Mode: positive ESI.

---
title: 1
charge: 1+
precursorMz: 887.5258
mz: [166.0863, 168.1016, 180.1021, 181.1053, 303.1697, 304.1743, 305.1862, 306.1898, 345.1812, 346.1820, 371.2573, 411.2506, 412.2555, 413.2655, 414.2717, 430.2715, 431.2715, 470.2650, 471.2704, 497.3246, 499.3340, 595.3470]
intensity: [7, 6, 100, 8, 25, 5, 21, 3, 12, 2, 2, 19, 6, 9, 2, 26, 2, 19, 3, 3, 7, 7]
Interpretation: No confident match or formula. RT 287 s.

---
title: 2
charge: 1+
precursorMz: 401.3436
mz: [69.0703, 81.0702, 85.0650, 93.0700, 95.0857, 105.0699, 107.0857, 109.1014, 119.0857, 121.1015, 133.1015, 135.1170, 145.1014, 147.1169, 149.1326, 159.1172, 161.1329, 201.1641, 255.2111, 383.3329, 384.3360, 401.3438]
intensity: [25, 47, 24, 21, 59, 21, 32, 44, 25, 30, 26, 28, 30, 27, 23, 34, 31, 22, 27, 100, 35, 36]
ann: ["C5H9+", "C6H9+", "C5H9O+", "C7H9+", "C7H11+", "C8H9+", "C8H11+", "C8H13+", "C9H11+", "C9H13+", "C10H13+", "C10H15+", "C11H13+", "C11H15+", "C11H17+", "C12H15+", "C12H17+", "C15H21+", "C19H27+", "C27H43O+", null, "precursor"]
Interpretation: Ion formula probably C27H45O2+. RT 294 s.

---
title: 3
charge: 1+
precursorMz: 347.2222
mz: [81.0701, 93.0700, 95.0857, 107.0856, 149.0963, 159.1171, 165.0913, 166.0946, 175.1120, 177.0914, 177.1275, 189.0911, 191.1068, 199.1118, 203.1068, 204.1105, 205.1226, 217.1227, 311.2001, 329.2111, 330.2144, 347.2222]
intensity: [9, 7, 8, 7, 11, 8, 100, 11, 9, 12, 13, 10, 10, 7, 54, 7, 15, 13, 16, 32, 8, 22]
ann: ["C6H9+", "C7H9+", "C7H11+", "C8H11+", "C10H13O+", "C12H15+", "C10H13O2+", null, "C12H15O+", "C11H13O2+", "C12H17O+", "C12H13O2+", "C12H15O2+", "C14H15O+", "C13H15O2+", null, "C13H17O2+", "C14H17O2+", "C21H27O2+", "C21H29O3+", null, "precursor"]
Interpretation: C21H31O4+; most likely C21H30O4 as [M+H]+. No structure assigned. RT 289 s.
Chance of each structure for C21H30O4 [M+H]+: Cc1c(C)c2c(c(C)c1O)C=CC(C)(CCCC(C)CCC(=O)O)O2 (in silico): 0.13; none of these: 0.87

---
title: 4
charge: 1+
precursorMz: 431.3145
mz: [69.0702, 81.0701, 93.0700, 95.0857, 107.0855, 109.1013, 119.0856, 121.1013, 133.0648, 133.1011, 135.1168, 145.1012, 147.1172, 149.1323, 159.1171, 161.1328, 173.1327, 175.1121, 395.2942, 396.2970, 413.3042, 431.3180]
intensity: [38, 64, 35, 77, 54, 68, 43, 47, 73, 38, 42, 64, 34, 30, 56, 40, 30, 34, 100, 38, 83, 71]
ann: ["C5H9+", "C6H9+", "C7H9+", "C7H11+", "C8H11+", "C8H13+", "C9H11+", "C9H13+", "C9H9O+", "C10H13+", "C10H15+", "C11H13+", "C11H15+", "C11H17+", "C12H15+", "C12H17+", "C13H17+", "C12H15O+", "C27H39O2+", null, "C27H41O3+", "precursor"]
Interpretation: Composition C27H43O4+; not identified further. RT 287 s.

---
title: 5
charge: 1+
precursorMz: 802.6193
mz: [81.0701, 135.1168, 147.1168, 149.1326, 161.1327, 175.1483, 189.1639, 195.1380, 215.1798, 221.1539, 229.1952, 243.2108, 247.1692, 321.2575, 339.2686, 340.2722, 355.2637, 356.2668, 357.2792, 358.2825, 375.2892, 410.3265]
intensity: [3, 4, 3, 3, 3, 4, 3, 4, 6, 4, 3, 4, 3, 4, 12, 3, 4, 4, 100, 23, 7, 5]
ann: [null, "C10H15+", null, null, null, null, null, "C12H19O2+", "C16H23+", "C14H21O2+", null, null, null, "C24H33+", "C24H35O+", null, null, null, "C24H37O2+", null, "C24H39O3+", "C24H44NO4+"]
Interpretation: Composition C48H84NO8+; not identified further. This ion alone may not settle the call. RT 297 s.

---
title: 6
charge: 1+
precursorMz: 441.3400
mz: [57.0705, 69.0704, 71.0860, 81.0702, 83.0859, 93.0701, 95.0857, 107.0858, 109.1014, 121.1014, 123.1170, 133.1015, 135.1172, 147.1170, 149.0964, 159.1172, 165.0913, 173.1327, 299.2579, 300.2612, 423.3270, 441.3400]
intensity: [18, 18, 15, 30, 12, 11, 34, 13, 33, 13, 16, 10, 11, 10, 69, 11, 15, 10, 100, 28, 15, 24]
ann: ["C4H9+", "C5H9+", "C5H11+", "C6H9+", "C6H11+", "C7H9+", "C7H11+", "C8H11+", "C8H13+", "C9H13+", "C9H15+", "C10H13+", "C10H15+", "C11H15+", "C10H13O+", "C12H15+", "C10H13O2+", "C13H17+", "C18H35O3+", null, "C29H43O2+", "precursor"]
Interpretation: Composition C29H45O3+; not identified further. RT 293 s.

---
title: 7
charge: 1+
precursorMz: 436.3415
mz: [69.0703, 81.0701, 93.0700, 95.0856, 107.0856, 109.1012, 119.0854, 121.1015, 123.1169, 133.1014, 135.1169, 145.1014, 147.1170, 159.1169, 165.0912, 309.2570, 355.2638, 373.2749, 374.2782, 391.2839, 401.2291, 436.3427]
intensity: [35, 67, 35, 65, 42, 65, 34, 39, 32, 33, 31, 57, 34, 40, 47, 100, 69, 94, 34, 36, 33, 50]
ann: ["C5H9+", "C6H9+", "C7H9+", "C7H11+", "C8H11+", "C8H13+", "C9H11+", "C9H13+", "C9H15+", "C10H13+", "C10H15+", "C11H13+", "C11H15+", "C12H15+", "C10H13O2+", "C23H33+", "C24H35O2+", "C24H37O3+", null, "C24H39O4+", null, "precursor"]
Interpretation: Composition C26H46NO4+; not identified further. RT 284 s.

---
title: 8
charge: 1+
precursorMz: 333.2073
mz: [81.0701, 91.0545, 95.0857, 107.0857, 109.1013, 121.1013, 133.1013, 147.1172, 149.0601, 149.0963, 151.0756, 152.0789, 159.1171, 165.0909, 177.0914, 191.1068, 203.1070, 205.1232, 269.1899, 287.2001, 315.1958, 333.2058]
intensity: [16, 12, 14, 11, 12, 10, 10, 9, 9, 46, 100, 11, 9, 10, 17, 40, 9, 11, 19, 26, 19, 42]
ann: ["C6H9+", "C7H7+", "C7H11+", "C8H11+", "C8H13+", "C9H13+", "C10H13+", "C11H15+", "C9H9O2+", "C10H13O+", "C9H11O2+", null, "C12H15+", "C10H13O2+", "C11H13O2+", "C12H15O2+", "C13H15O2+", "C13H17O2+", "C19H25O+", "C19H27O2+", "C20H27O3+", "precursor"]
Interpretation: Composition C20H29O4+; not identified further. RT 295 s.

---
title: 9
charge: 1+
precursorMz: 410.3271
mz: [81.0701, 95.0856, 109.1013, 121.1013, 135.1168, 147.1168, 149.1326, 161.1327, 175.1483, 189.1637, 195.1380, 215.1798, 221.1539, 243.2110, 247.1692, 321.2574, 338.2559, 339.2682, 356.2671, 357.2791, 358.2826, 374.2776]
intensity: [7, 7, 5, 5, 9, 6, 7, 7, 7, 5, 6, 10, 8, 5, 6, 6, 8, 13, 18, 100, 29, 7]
ann: ["C6H9+", "C7H11+", "C8H13+", "C9H13+", "C10H15+", "C11H15+", "C11H17+", "C12H17+", "C13H19+", "C14H21+", "C12H19O2+", "C16H23+", "C14H21O2+", null, null, "C24H33+", null, "C24H35O+", null, "C24H37O2+", null, null]
Interpretation: [M+NH4]+ of Deoxycholic acid (C24H40O4); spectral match. CC(CCC(=O)O)C1CCC2C3CCC4CC(O)CCC4(C)C3CC(O)C12C Alternative with the same formula: ChenoDeoxyCholic acid (CC(CCC(=O)O)C1CCC2C3C(O)CC4CC(O)CCC4(C)C3CCC12C). RT 297 s.

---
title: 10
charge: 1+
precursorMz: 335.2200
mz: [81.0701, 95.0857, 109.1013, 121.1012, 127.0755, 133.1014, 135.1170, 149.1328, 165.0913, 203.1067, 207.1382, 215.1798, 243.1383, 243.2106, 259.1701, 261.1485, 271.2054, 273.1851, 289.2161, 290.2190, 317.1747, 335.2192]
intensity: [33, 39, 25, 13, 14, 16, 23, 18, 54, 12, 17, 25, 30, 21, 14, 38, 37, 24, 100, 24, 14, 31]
ann: ["C6H9+", "C7H11+", "C8H13+", "C9H13+", "C7H11O2+", "C10H13+", "C10H15+", "C11H17+", "C10H13O2+", "C13H15O2+", "C13H19O2+", "C16H23+", null, "C18H27+", "C17H23O2+", "C16H21O3+", "C19H27O+", "C18H25O2+", "C19H29O2+", null, null, "precursor"]
Interpretation: C20H31O4+; most likely C20H30O4 as [M+H]+. No structure assigned. RT 290 s.
Chance of each structure for C20H30O4 [M+H]+: Agathic acid, C=C1CCC2C(C)(C(=O)O)CCCC2(C)C1CCC(C)=CC(=O)O: 0.21; CC1(C(=O)O)CCCC2(C)C3CCC4CC3(CCC12)CC4C(=O)O: 0.11; none of these: 0.68

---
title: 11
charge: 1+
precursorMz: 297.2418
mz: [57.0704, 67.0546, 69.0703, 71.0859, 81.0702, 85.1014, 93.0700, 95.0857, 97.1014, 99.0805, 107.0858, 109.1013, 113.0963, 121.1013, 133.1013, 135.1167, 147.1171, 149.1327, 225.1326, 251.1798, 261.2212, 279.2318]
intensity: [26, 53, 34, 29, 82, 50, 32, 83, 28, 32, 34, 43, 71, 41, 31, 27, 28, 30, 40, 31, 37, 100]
ann: ["C4H9+", "C5H7+", "C5H9+", "C5H11+", "C6H9+", "C6H13+", "C7H9+", "C7H11+", "C7H13+", "C6H11O+", "C8H11+", "C8H13+", "C7H13O+", "C9H13+", "C10H13+", "C10H15+", "C11H15+", "C11H17+", null, null, "C18H29O+", "C18H31O2+"]
Interpretation: Composition C18H33O3+; not identified further. RT 295 s.

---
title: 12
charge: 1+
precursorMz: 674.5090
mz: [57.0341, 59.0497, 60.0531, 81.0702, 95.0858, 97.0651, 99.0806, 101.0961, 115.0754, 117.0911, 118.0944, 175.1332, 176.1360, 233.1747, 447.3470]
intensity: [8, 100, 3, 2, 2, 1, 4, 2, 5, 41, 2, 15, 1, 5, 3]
ann: ["C3H5O+", "C3H7O+", null, null, null, null, null, null, "C6H11O2+", "C6H13O2+", null, "C9H19O3+", null, "C12H25O4+", null]
Interpretation: PPG (11), CC(O)COC(C)COC(C)COC(C)COC(C)COC(C)COC(C)COC(C)COC(C)COC(C)COC(C)CO; C33H68O12, [M+NH4]+. No standard was run. RT 292 s.
Chance of each structure for C33H68O12 [M+NH4]+: PPG (11), CC(O)COC(C)COC(C)COC(C)COC(C)COC(C)COC(C)COC(C)COC(C)COC(C)COC(C)CO: 0.94; none of these: 0.06

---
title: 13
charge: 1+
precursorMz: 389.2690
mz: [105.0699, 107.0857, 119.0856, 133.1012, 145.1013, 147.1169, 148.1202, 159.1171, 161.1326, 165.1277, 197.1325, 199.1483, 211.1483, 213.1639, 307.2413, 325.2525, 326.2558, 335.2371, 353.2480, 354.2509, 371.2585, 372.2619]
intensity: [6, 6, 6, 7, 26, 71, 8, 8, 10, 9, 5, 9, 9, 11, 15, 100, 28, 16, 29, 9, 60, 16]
ann: ["C8H9+", "C8H11+", "C9H11+", "C10H13+", "C11H13+", "C11H15+", null, "C12H15+", "C12H17+", "C11H17O+", "C15H17+", "C15H19+", "C16H19+", "C16H21+", "C23H31+", "C23H33O+", null, "C24H31O+", "C24H33O2+", null, "C24H35O3+", null]
Interpretation: Composition C24H37O4+; not identified further. Class: Steroids and steroid derivatives. RT 289 s.

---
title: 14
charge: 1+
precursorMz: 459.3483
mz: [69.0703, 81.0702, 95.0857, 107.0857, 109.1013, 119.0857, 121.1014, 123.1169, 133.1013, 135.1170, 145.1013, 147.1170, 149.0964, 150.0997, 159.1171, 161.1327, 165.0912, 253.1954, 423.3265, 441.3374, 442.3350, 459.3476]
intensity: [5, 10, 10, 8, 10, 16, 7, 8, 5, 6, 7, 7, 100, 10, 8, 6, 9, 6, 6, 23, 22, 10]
ann: ["C5H9+", "C6H9+", "C7H11+", "C8H11+", "C8H13+", "C9H11+", "C9H13+", "C9H15+", "C10H13+", "C10H15+", "C11H13+", "C11H15+", "C10H13O+", null, "C12H15+", "C12H17+", "C10H13O2+", "C19H25+", "C29H43O2+", "C29H45O3+", null, "precursor"]
Interpretation: Ion formula probably C29H47O4+. RT 293 s.

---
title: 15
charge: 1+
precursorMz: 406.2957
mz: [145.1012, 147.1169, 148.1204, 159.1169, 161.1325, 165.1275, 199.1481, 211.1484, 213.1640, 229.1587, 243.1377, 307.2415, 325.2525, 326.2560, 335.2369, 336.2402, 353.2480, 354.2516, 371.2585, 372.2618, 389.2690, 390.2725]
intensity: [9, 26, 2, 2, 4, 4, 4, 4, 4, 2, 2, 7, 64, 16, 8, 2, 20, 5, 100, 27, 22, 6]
ann: ["C11H13+", "C11H15+", null, null, null, "C11H17O+", null, null, null, null, null, "C23H31+", "C23H33O+", null, "C24H31O+", null, "C24H33O2+", null, "C24H35O3+", null, "C24H37O4+", null]
Interpretation: C24H40NO4+; most likely C24H36O4 as [M+NH4]+. No structure assigned. RT 289 s.
Chance of each structure for C24H36O4 [M+NH4]+: 3,12-Diketocholanic acid, CC(CCC(=O)O)C1CCC2C3CCC4CC(=O)CCC4(C)C3CC(=O)C12C: 0.45; 3,7-Diketocholanic acid, CC(CCC(=O)O)C1CCC2C3C(=O)CC4CC(=O)CCC4(C)C3CCC12C: 0.07; none of these: 0.48

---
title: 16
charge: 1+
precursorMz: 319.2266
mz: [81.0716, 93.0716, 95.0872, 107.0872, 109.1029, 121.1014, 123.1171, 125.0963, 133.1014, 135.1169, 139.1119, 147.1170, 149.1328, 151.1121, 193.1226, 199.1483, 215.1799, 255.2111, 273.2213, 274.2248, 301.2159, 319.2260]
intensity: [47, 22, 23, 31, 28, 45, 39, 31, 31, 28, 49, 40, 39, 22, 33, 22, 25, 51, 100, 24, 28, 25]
ann: [null, null, null, null, null, "C9H13+", "C9H15+", "C8H13O+", "C10H13+", "C10H15+", "C9H15O+", "C11H15+", "C11H17+", "C10H15O+", "C12H17O2+", "C15H19+", "C16H23+", "C19H27+", "C19H29O+", null, "C20H29O2+", "precursor"]
Interpretation: Composition C20H31O3+; not identified further. Class: Prenol lipids. RT 293 s.

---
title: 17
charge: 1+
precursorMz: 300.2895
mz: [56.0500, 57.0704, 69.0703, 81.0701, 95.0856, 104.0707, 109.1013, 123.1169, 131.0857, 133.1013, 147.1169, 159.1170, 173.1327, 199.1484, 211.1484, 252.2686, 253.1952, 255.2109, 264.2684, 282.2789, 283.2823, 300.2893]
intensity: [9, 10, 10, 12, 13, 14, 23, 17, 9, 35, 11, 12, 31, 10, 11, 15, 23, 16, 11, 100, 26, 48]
ann: ["C3H6N+", "C4H9+", "C5H9+", "C6H9+", "C7H11+", "C4H10NO2+", "C8H13+", "C9H15+", null, "C10H13+", "C11H15+", null, null, null, null, "C17H34N+", null, null, "C18H34N+", "C18H36NO+", null, "precursor"]
Interpretation: Composition C18H38NO2+; not identified further. RT 300 s.
Chance of each structure for C18H37NO2 [M+H]+: 3-dehydro-sphinganine, CCCCCCCCCCCCCCCC(=O)C(N)CO: 0.07; 2-hydroxyoctadecanamide, CCCCCCCCCCCCCCCCC(O)C(N)=O: 0.04; none of these: 0.89

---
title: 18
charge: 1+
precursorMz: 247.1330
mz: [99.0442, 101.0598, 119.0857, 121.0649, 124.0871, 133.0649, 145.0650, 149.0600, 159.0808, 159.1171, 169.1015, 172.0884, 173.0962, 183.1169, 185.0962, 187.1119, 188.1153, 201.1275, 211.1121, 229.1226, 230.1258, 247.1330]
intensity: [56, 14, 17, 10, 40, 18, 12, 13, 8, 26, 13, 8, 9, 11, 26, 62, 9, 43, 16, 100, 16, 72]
ann: ["C5H7O2+", "C5H9O2+", "C9H11+", "C8H9O+", null, "C9H9O+", "C10H9O+", "C9H9O2+", "C11H11O+", "C12H15+", "C13H13+", null, "C12H13O+", "C14H15+", "C13H13O+", "C13H15O+", null, "C14H17O+", "C15H15O+", "C15H17O2+", null, "precursor"]
Interpretation: Composition C15H19O3+; not identified further. RT 292 s.

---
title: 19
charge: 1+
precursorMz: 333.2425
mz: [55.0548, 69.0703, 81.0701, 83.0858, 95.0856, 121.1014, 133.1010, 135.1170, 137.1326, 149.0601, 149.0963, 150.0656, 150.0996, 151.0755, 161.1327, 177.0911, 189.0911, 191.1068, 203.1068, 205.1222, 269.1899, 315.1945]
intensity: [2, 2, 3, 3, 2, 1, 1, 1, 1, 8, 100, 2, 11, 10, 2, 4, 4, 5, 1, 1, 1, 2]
ann: [null, null, null, null, null, null, null, null, null, "C9H9O2+", "C10H13O+", null, null, "C9H11O2+", null, "C11H13O2+", null, "C12H15O2+", null, null, null, null]
Interpretation: Composition C21H33O3+; not identified further. RT 300 s.

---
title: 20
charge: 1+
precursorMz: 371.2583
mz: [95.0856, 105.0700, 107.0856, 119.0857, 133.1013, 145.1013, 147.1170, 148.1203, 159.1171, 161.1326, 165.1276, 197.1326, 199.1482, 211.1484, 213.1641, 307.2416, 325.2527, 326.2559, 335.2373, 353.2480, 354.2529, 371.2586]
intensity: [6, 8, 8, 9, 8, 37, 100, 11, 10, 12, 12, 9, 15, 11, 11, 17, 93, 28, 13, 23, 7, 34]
ann: ["C7H11+", "C8H9+", "C8H11+", "C9H11+", "C10H13+", "C11H13+", "C11H15+", null, "C12H15+", "C12H17+", "C11H17O+", "C15H17+", "C15H19+", "C16H19+", "C16H21+", "C23H31+", "C23H33O+", null, "C24H31O+", "C24H33O2+", null, "precursor"]
Interpretation: Composition C24H35O3+; not identified further. RT 288 s.

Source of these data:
Organism or sample type: Rattus norvegicus
Instrument: Q Exactive
Material: feces
Study: ONR RatStudy
MassIVE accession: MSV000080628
